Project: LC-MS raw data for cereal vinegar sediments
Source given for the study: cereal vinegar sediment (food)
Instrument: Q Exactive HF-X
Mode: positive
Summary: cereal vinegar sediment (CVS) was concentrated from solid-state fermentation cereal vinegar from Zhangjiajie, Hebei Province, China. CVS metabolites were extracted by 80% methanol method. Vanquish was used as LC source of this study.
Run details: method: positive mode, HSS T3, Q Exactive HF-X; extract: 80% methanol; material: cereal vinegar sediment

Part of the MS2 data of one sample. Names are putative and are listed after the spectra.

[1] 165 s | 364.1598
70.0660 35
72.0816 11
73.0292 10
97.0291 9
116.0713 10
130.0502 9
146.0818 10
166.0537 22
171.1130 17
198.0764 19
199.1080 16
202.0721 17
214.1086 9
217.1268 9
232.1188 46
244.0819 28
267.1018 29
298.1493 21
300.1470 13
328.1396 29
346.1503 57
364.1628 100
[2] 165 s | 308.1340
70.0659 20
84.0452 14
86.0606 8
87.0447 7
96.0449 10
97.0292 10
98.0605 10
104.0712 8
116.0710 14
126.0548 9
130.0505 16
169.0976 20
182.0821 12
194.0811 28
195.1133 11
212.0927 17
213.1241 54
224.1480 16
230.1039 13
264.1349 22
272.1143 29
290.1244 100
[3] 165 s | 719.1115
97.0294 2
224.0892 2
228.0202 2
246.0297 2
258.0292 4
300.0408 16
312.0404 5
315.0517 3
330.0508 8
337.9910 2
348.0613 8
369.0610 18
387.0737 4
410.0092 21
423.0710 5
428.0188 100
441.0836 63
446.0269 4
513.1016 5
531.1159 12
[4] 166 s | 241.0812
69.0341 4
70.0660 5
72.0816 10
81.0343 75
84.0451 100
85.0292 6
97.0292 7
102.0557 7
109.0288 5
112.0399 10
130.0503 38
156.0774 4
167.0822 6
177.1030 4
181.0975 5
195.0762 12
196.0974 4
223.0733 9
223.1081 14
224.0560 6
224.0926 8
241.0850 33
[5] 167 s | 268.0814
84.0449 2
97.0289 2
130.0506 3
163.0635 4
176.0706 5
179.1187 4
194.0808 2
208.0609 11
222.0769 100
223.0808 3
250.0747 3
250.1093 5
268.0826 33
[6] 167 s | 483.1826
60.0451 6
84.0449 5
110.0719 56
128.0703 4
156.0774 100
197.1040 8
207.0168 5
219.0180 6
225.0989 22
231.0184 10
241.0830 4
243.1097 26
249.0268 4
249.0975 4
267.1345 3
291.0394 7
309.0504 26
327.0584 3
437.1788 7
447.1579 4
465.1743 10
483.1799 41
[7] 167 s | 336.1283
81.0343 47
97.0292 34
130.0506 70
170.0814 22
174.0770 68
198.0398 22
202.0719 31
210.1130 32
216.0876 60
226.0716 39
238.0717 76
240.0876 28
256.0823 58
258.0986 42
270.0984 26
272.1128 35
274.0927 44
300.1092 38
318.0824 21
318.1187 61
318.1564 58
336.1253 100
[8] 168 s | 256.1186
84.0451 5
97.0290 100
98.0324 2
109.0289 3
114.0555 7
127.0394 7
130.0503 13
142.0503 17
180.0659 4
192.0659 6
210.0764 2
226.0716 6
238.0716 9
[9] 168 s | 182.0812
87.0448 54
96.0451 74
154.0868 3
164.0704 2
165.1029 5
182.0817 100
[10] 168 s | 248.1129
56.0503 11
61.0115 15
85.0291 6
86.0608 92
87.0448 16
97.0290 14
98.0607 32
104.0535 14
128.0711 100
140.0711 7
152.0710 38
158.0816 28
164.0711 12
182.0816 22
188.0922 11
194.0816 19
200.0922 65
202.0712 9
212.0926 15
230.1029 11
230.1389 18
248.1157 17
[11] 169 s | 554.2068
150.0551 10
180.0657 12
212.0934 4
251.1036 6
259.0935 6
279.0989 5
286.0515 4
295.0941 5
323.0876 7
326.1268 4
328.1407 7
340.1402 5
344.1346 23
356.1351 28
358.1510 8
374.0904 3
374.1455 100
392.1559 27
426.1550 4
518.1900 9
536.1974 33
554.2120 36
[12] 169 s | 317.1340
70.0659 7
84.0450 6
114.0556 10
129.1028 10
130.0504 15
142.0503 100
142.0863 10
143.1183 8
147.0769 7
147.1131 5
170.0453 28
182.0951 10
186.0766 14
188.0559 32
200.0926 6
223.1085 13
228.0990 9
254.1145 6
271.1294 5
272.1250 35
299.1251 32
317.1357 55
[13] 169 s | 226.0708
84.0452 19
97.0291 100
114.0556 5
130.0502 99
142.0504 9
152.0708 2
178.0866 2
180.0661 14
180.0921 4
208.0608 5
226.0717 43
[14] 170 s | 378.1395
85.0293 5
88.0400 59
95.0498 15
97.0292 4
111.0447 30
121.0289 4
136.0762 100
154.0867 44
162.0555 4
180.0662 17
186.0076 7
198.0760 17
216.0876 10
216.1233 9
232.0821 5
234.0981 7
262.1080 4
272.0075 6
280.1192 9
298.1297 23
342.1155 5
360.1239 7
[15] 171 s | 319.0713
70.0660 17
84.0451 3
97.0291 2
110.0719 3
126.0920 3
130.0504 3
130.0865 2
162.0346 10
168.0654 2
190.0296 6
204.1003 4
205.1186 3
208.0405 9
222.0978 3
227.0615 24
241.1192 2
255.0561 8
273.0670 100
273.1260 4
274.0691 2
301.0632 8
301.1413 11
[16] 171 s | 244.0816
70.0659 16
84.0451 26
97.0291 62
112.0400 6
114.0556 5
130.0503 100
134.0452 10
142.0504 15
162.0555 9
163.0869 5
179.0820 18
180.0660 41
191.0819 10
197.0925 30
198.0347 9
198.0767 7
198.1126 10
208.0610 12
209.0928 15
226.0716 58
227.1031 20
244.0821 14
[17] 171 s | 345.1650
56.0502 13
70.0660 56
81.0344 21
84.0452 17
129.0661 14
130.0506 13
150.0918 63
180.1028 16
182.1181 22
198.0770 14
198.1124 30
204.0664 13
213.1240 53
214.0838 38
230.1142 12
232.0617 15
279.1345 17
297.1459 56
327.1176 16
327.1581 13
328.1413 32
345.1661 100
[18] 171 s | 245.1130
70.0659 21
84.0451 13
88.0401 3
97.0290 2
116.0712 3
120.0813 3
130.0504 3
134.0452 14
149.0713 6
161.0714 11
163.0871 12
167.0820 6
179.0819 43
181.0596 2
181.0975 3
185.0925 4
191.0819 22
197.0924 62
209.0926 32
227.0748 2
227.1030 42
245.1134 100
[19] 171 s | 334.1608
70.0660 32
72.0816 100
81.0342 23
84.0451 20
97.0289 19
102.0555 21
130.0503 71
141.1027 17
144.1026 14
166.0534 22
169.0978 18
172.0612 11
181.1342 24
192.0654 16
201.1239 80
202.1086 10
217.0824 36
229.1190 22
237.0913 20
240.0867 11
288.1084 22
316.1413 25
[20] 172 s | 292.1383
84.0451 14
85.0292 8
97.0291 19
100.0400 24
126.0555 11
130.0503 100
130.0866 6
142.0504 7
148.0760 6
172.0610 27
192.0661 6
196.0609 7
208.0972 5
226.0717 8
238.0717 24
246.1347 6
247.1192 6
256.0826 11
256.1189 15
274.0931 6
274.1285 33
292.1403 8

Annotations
1 (364.1598): Tentative composition C15H26NO9+.
Assigned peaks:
- 364.1628 C15H26NO9+ precursor
- 346.1503 C15H24NO8+ (loss of H2O)
- 328.1396 C15H22NO7+ (loss of 2 H2O)
- 244.0819 C10H14NO6+ (loss of C5H12O3)
- 232.1188 C10H18NO5+ (loss of C5H8O4)
- 214.1086 C10H16NO4+ (loss of C5H10O5)
- 202.0721 C8H12NO5+ (loss of C7H14O4)
- 198.0764 C9H12NO4+ (loss of C6H14O5)
- 146.0818 C6H12NO3+
- 130.0502 C5H8NO3+
- 116.0713 C5H10NO2+
- 97.0291 C5H5O2+
- 73.0292 C3H5O2+
- 72.0816 C4H10N+
- 70.0660 C4H8N+
2 (308.1340): Ion C12H22NO8+, likely [M+H]+ of C12H21NO8; structure open.
Assigned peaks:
- 290.1244 C12H20NO7+ (loss of H2O)
- 272.1143 C12H18NO6+ (loss of 2 H2O)
- 230.1039 C10H16NO5+ (loss of C2H6O3)
- 212.0927 C10H14NO4+ (loss of C2H8O4)
- 194.0811 C10H12NO3+ (loss of C2H10O5)
- 182.0821 C9H12NO3+ (loss of C3H10O5)
- 130.0505 C5H8NO3+ (loss of C7H14O5)
- 126.0548 C6H8NO2+ (loss of C6H14O6)
- 116.0710 C5H10NO2+ (loss of C7H12O6)
- 104.0712 C4H10NO2+
- 98.0605 C5H8NO+
- 97.0292 C5H5O2+
- 96.0449 C5H6NO+
- 87.0447 C4H7O2+
- 86.0606 C4H8NO+
- 84.0452 C4H6NO+
- 70.0659 C4H8N+
3 (719.1115): Unassigned.
4 (241.0812): Composition C10H13N2O5+; not identified further. Likely class: Carboxylic acids and derivatives.
Assigned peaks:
- 241.0850 C10H13N2O5+ precursor
- 224.0560 C10H10NO5+ (loss of NH3)
- 223.0733 C10H11N2O4+ (loss of H2O)
- 167.0822 C8H11N2O2+ (loss of C2H2O3)
- 130.0503 C5H8NO3+ (loss of C5H5NO2)
- 112.0399 C5H6NO2+ (loss of C5H7NO3)
- 109.0288 C6H5O2+ (loss of C4H8N2O3)
- 102.0557 C4H8NO2+ (loss of C6H5NO3)
- 97.0292 C5H5O2+ (loss of C5H8N2O3)
- 85.0292 C4H5O2+ (loss of C6H8N2O3)
- 84.0451 C4H6NO+ (loss of C6H7NO4)
- 81.0343 C5H5O+ (loss of C5H8N2O4)
- 72.0816 C4H10N+ (loss of C6H3NO5)
- 70.0660 C4H8N+ (loss of C6H5NO5)
5 (268.0814): Composition C12H14NO6+; not identified further.
Assigned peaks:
- 268.0826 C12H14NO6+ precursor
- 222.0769 C11H12NO4+ (loss of CH2O2)
- 208.0609 C10H10NO4+ (loss of C2H4O2)
- 176.0706 C10H10NO2+ (loss of C2H4O4)
6 (483.1826): Ion C19H27N6O9+, likely [M+H]+ of C19H26N6O9; structure open. Likely class: Polypeptides.
Assigned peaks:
- 483.1799 C19H27N6O9+ precursor
- 465.1743 C19H25N6O8+ (loss of H2O)
- 437.1788 C18H25N6O7+ (loss of CH2O2)
- 249.0975 C10H17O7+
- 249.0268 C9H5N4O5+
- 243.1097 C9H15N4O4+
- 241.0830 C10H13N2O5+
- 225.0989 C9H13N4O3+
- 197.1040 C8H13N4O2+
- 156.0774 C6H10N3O2+
- 110.0719 C5H8N3+
- 84.0449 C4H6NO+
- 60.0451 C2H6NO+
7 (336.1283): Unknown.
8 (256.1186): Composition C12H18NO5+; not identified further.
Assigned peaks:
- 226.0716 C10H12NO5+ (loss of C2H6)
- 192.0659 C10H10NO3+ (loss of C2H8O2)
- 142.0503 C6H8NO3+ (loss of C6H10O2)
- 130.0503 C5H8NO3+ (loss of C7H10O2)
- 127.0394 C6H7O3+ (loss of C6H11NO2)
- 114.0555 C5H8NO2+ (loss of C7H10O3)
- 97.0290 C5H5O2+ (loss of C7H13NO3)
- 84.0451 C4H6NO+ (loss of C8H12O4)
9 (182.0812): Composition C9H12NO3+; not identified further.
Assigned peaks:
- 182.0817 C9H12NO3+ precursor
- 96.0451 C5H6NO+ (loss of C4H6O2)
- 87.0448 C4H7O2+ (loss of C5H5NO)
10 (248.1129): Composition C10H18NO6+; not identified further.
Assigned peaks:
- 248.1157 C10H18NO6+ precursor
- 230.1029 C10H16NO5+ (loss of H2O)
- 212.0926 C10H14NO4+ (loss of 2 H2O)
- 202.0712 C8H12NO5+ (loss of C2H6O)
- 200.0922 C9H14NO4+ (loss of CH4O2)
- 194.0816 C10H12NO3+ (loss of 3 H2O)
- 188.0922 C8H14NO4+ (loss of C2H4O2)
- 182.0816 C9H12NO3+ (loss of CH6O3)
- 164.0711 C9H10NO2+ (loss of CH8O4)
- 158.0816 C7H12NO3+ (loss of C3H6O3)
- 152.0710 C8H10NO2+ (loss of C2H8O4)
- 140.0711 C7H10NO2+ (loss of C3H8O4)
- 128.0711 C6H10NO2+ (loss of C4H8O4)
- 98.0607 C5H8NO+ (loss of C5H10O5)
- 97.0290 C5H5O2+ (loss of C5H13NO4)
- 87.0448 C4H7O2+ (loss of C6H11NO4)
- 86.0608 C4H8NO+ (loss of C6H10O5)
- 85.0291 C4H5O2+ (loss of C6H13NO4)
- 56.0503 C3H6N+ (loss of C7H12O6)
11 (554.2068): Level 4: C25H25F2N9O4 | [M+H]+.
Assigned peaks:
- 554.2120 C25H26F2N9O4+ precursor
- 536.1974 C25H24F2N9O3+ (loss of H2O)
- 518.1900 C25H22F2N9O2+ (loss of 2 H2O)
- 150.0551 C8H8NO2+
12 (317.1340): Ion C13H21N2O7+, likely [M+H]+ of C13H20N2O7; structure open. Likely class: Carboxylic acids and derivatives.
Assigned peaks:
- 317.1357 C13H21N2O7+ precursor
- 299.1251 C13H19N2O6+ (loss of H2O)
- 271.1294 C12H19N2O5+ (loss of CH2O2)
- 223.1085 C11H15N2O3+ (loss of C2H6O4)
- 200.0926 C9H14NO4+ (loss of C4H7NO3)
- 188.0559 C7H10NO5+ (loss of C6H11NO2)
- 186.0766 C8H12NO4+ (loss of C5H9NO3)
- 182.0951 C10H14O3+•
- 170.0453 C7H8NO4+ (loss of C6H13NO3)
- 147.1131 C6H15N2O2+ (loss of C7H6O5)
- 147.0769 C5H11N2O3+ (loss of C8H10O4)
- 143.1183 C7H15N2O+ (loss of C6H6O6)
- 142.0863 C7H12NO2+ (loss of C6H9NO5)
- 142.0503 C6H8NO3+ (loss of C7H13NO4)
- 130.0504 C5H8NO3+ (loss of C8H13NO4)
- 129.1028 C6H13N2O+ (loss of C7H8O6)
- 114.0556 C5H8NO2+
- 84.0450 C4H6NO+
- 70.0659 C4H8N+
13 (226.0708): Composition C10H12NO5+; not identified further. Likely class: Carboxylic acids and derivatives.
Assigned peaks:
- 226.0717 C10H12NO5+ precursor
- 208.0608 C10H10NO4+ (loss of H2O)
- 180.0661 C9H10NO3+ (loss of CH2O2)
- 142.0504 C6H8NO3+ (loss of C4H4O2)
- 130.0502 C5H8NO3+ (loss of C5H4O2)
- 114.0556 C5H8NO2+ (loss of C5H4O3)
- 97.0291 C5H5O2+ (loss of C5H7NO3)
- 84.0452 C4H6NO+ (loss of C6H6O4)
14 (378.1395): Composition C15H24NO10+; not identified further.
Assigned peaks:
- 298.1297 C14H20NO6+ (loss of CH4O4)
- 280.1192 C14H18NO5+ (loss of CH6O5)
- 262.1080 C14H16NO4+ (loss of CH8O6)
- 234.0981 C9H16NO6+ (loss of C6H8O4)
- 232.0821 C9H14NO6+ (loss of C6H10O4)
- 216.1233 C10H18NO4+ (loss of C5H6O6)
- 216.0876 C9H14NO5+ (loss of C6H10O5)
- 180.0662 C9H10NO3+ (loss of C6H14O7)
- 162.0555 C9H8NO2+
- 154.0867 C8H12NO2+
- 136.0762 C8H10NO+
- 121.0289 C7H5O2+
- 111.0447 C6H7O2+
- 97.0292 C5H5O2+
- 95.0498 C6H7O+
- 88.0400 C3H6NO2+
- 85.0293 C4H5O2+
15 (319.0713): Formula only (level 4): C18H10N2O4, [M+H]+.
Assigned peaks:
- 273.0670 C17H9N2O2+ (loss of CH2O2)
16 (244.0816): Ion C10H14NO6+, likely [M+H]+ of C10H13NO6; structure open. Likely class: Carboxylic acids and derivatives.
Assigned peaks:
- 244.0821 C10H14NO6+ precursor
- 226.0716 C10H12NO5+ (loss of H2O)
- 208.0610 C10H10NO4+ (loss of 2 H2O)
- 198.0767 C9H12NO4+ (loss of CH2O2)
- 180.0660 C9H10NO3+ (loss of CH2O2 + H2O)
- 162.0555 C9H8NO2+ (loss of CH6O4)
- 142.0504 C6H8NO3+ (loss of C4H6O3)
- 134.0452 C4H8NO4+ (loss of C6H6O2)
- 130.0503 C5H8NO3+ (loss of C5H6O3)
- 114.0556 C5H8NO2+ (loss of C5H6O4)
- 112.0400 C5H6NO2+ (loss of C5H8O4)
- 97.0291 C5H5O2+ (loss of C5H9NO4)
- 84.0451 C4H6NO+ (loss of C6H8O5)
- 70.0659 C4H8N+ (loss of C6H6O6)
17 (345.1650): Tentative composition C15H25N2O7+.
Assigned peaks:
- 345.1661 C15H25N2O7+ precursor
- 328.1413 C15H22NO7+ (loss of NH3)
- 297.1459 C14H21N2O5+ (loss of CH4O2)
- 279.1345 C14H19N2O4+ (loss of CH6O3)
- 232.0617 C12H10NO4+ (loss of C3H15NO3)
- 214.0838 C10H14O5+•
- 213.1240 C10H17N2O3+ (loss of C5H8O4)
- 198.1124 C10H16NO3+ (loss of C5H9NO4)
- 198.0770 C9H12NO4+ (loss of C6H13NO3)
- 182.1181 C10H16NO2+ (loss of C5H9NO5)
- 180.1028 C10H14NO2+ (loss of C5H11NO5)
- 150.0918 C9H12NO+ (loss of C6H13NO6)
- 130.0506 C5H8NO3+
- 129.0661 C5H9N2O2+
- 84.0452 C4H6NO+
- 81.0344 C5H5O+
- 70.0660 C4H8N+
- 56.0502 C3H6N+
18 (245.1130): Composition C10H17N2O5+; not identified further.
Assigned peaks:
- 245.1134 C10H17N2O5+ precursor
- 227.1030 C10H15N2O4+ (loss of H2O)
- 209.0926 C10H13N2O3+ (loss of 2 H2O)
- 197.0924 C9H13N2O3+ (loss of CH4O2)
- 191.0819 C10H11N2O2+ (loss of 3 H2O)
- 185.0925 C8H13N2O3+ (loss of C2H4O2)
- 181.0975 C9H13N2O2+ (loss of CH2O2 + H2O)
- 179.0819 C9H11N2O2+ (loss of CH6O3)
- 167.0820 C8H11N2O2+ (loss of C2H6O3)
- 163.0871 C9H11N2O+ (loss of CH6O4)
- 161.0714 C9H9N2O+ (loss of CH8O4)
- 149.0713 C8H9N2O+ (loss of C2H8O4)
- 134.0452 C4H8NO4+ (loss of C6H9NO)
- 130.0504 C5H8NO3+ (loss of C5H9NO2)
- 120.0813 C8H10N+ (loss of C2H7NO5)
- 116.0712 C5H10NO2+ (loss of C5H7NO3)
- 88.0401 C3H6NO2+ (loss of C7H11NO3)
- 84.0451 C4H6NO+ (loss of C6H11NO4)
- 70.0659 C4H8N+ (loss of C6H9NO5)
19 (334.1608): Ion C13H24N3O7+, likely [M+H]+ of C13H23N3O7; structure open.
Assigned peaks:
- 288.1084 C12H18NO7+ (loss of CH6N2)
- 229.1190 C10H17N2O4+ (loss of C3H7NO3)
- 217.0824 C8H13N2O5+ (loss of C5H11NO2)
- 202.1086 C9H16NO4+ (loss of C4H8N2O3)
- 201.1239 C9H17N2O3+ (loss of C4H7NO4)
- 192.0654 C10H10NO3+ (loss of C3H14N2O4)
- 181.1342 C10H17N2O+ (loss of C3H7NO6)
- 172.0612 C7H10NO4+ (loss of C6H14N2O3)
- 169.0978 C8H13N2O2+ (loss of C5H11NO5)
- 166.0534 C11H6N2+•
- 144.1026 C7H14NO2+ (loss of C6H10N2O5)
- 141.1027 C7H13N2O+ (loss of C6H11NO6)
- 130.0503 C5H8NO3+
- 102.0555 C4H8NO2+
- 97.0289 C5H5O2+
- 84.0451 C4H6NO+
- 81.0342 C5H5O+
- 72.0816 C4H10N+
- 70.0660 C4H8N+
20 (292.1383): Composition C12H22NO7+; not identified further.
Assigned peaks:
- 292.1403 C12H22NO7+ precursor
- 256.1189 C12H18NO5+ (loss of 2 H2O)
- 247.1192 C11H19O6+ (loss of CH3NO)
- 246.1347 C11H20NO5+ (loss of CH2O2)
- 226.0717 C10H12NO5+ (loss of C2H10O2)
- 208.0972 C11H14NO3+ (loss of CH8O4)
- 196.0609 C9H10NO4+ (loss of C3H12O3)
- 192.0661 C10H10NO3+ (loss of C2H12O4)
- 172.0610 C7H10NO4+ (loss of C5H12O3)
- 148.0760 C9H10NO+ (loss of C3H12O6)
- 142.0504 C6H8NO3+ (loss of C6H14O4)
- 130.0866 C6H12NO2+ (loss of C6H10O5)
- 130.0503 C5H8NO3+ (loss of C7H14O4)
- 126.0555 C6H8NO2+ (loss of C6H14O5)
- 100.0400 C4H6NO2+ (loss of C8H16O5)
- 97.0291 C5H5O2+ (loss of C7H17NO5)
- 85.0292 C4H5O2+
- 84.0451 C4H6NO+
